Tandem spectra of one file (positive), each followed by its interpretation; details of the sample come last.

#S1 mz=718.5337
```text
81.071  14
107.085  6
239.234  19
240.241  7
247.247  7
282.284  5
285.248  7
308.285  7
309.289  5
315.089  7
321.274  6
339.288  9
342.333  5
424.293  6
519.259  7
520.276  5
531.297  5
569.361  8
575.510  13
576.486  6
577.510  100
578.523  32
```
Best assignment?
Fragments: 578.523 C33H73NO4P+, 339.288 C21H39O3+, 239.234 C16H31O+, 81.071 C6H9+. Likely formula C39H76NO8P ([M+H]+, ion C39H77NO8P+). Class: Glycerophospholipids. Retention 327 s.

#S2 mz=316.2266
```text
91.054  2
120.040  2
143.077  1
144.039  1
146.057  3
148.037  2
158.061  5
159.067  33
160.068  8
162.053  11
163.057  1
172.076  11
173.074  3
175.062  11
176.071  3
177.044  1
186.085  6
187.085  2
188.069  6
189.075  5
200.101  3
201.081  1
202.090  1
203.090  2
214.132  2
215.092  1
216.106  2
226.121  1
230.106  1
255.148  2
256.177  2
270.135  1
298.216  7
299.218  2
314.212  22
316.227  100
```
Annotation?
Fragments: 298.216 C20H28NO+, 188.069 C11H10NO2+, 172.076 C11H10NO+, 158.061 C10H8NO+. Likely formula C20H29NO2 ([M+H]+, ion C20H30NO2+). Class: Quinolines and derivatives. Retention 328 s.
Chance of each structure for C20H29NO2 [M+H]+: 1-hydroxy-2-undecylquinolin-4-one, CCCCCCCCCCCc1cc(=O)c2ccccc2n1O: 50%; 3-hydroxy-2-undecyl-1H-quinolin-4-one, CCCCCCCCCCCc1[nH]c2ccccc2c(=O)c1O: 7%; 2-decyl-1-hydroxy-3-methylquinolin-4-one, CCCCCCCCCCc1c(C)c(=O)c2ccccc2n1O: 4%; other: 39%

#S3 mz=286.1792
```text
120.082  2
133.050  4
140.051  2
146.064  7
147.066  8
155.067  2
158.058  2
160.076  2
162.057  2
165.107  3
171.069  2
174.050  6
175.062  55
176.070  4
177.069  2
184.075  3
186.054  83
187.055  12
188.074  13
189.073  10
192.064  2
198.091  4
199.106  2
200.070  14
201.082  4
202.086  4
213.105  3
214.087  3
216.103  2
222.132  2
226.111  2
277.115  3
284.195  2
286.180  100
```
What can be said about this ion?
Fragment formulas: 202.086 C12H12NO2+, 200.070 C12H10NO2+, 186.054 C11H8NO2+. Likely formula C18H23NO2 ([M+H]+, ion C18H24NO2+). Retention 330 s.
Chance of each structure for C18H23NO2 [M+H]+: 1-hydroxy-2-(non-1-en-1-yl)quinolin-4-one, CCCCCCCC=Cc1cc(=O)c2ccccc2n1O: 31%; CCCCCCCC=Cc1[nH]c2ccccc2c(=O)c1O (in silico): 12%; other: 57%

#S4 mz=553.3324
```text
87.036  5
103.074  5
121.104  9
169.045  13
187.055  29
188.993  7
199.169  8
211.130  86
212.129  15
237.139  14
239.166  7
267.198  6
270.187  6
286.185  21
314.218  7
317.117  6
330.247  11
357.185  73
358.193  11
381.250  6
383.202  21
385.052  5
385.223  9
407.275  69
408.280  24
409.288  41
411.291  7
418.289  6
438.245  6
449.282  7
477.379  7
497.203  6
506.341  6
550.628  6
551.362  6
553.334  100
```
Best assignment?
Peaks explained: 449.282 C24H42NaO6+, 409.288 C22H42NaO5+, 357.185 C16H30NaO7+, 239.166 C14H23O3+, 211.130 C10H20NaO3+, 199.169 C12H23O2+. Likely formula C28H50O9 ([M+Na]+, ion C28H50NaO9+). Retention 332 s.
Chance of each structure for C28H50O9 [M+Na]+: CCCCCCC=CCC(CC(=O)OC(CCCCCCC)CC(=O)O)OC1OC(C)C(O)C(O)C1O: 19%; CCCCCCCC=CC(CC(=O)O)OC(=O)CC(CCCCCCC)OC1OC(C)C(O)C(O)C1O (in silico): 10%; other: 71%

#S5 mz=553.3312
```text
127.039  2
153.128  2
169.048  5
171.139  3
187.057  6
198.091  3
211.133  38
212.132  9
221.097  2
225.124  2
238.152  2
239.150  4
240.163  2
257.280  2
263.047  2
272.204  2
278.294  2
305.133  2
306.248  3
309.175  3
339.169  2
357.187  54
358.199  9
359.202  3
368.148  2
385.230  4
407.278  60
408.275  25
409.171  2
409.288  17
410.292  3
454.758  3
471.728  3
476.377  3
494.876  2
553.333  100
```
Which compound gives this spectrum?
Peaks explained: 409.288 C22H42NaO5+, 211.133 C12H19O3+, 187.057 C6H12NaO5+. Likely formula C28H50O9 ([M+Na]+, ion C28H50NaO9+). Retention 334 s.
Chance of each structure for C28H50O9 [M+Na]+: CCCCCCC=CCC(CC(=O)OC(CCCCCCC)CC(=O)O)OC1OC(C)C(O)C(O)C1O: 12%; CCCCCCCC=CC(CC(=O)O)OC(=O)CC(CCCCCCC)OC1OC(C)C(O)C(O)C1O (in silico): 11%; other: 77%

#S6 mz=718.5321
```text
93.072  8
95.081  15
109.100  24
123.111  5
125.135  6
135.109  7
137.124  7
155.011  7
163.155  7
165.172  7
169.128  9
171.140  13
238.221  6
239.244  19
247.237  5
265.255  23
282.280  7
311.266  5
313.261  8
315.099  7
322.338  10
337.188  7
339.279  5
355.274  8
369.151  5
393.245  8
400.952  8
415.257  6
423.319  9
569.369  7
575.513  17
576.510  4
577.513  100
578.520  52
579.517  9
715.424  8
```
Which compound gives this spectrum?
Peaks explained: 265.255 C18H33O+, 109.100 C8H13+. Composition C39H77NO8P+; not identified further. Retention 337 s.

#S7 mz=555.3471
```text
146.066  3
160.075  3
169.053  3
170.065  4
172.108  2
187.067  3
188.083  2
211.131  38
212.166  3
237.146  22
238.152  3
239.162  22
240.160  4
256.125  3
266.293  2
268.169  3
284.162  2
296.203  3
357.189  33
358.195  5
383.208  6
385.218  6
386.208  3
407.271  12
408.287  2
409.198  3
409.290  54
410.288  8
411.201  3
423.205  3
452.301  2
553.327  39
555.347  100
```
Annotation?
Likely formula C28H52O9 ([M+Na]+, ion C28H52NaO9+). Retention 338 s.
Chance of each structure for C28H52O9 [M+Na]+: CCCCCCCCCC(CC(=O)O)OC(=O)CC(CCCCCCC)OC1OC(C)C(O)C(O)C1O: 44%; CCCCCCCCCC(CC(=O)OC(CCCCCCC)CC(=O)O)OC1OC(C)C(O)C(O)C1O: 11%; other: 45%

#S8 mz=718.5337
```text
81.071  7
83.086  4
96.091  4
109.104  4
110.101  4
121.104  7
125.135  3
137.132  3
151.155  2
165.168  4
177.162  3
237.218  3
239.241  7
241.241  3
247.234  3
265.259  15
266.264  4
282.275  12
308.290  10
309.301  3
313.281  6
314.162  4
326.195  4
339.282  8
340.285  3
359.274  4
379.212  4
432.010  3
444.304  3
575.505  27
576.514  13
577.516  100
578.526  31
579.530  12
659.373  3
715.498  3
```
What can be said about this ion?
Likely formula C39H76NO8P ([M+H]+, ion C39H77NO8P+). Retention 362 s.

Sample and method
Species: Pseudomonas aeruginosa
Instrument: microTOF LC
Study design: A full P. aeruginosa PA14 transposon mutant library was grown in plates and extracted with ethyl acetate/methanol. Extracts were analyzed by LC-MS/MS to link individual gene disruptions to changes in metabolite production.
Strain: PA14
Extract: ethyl acetate/methanol
Genotype: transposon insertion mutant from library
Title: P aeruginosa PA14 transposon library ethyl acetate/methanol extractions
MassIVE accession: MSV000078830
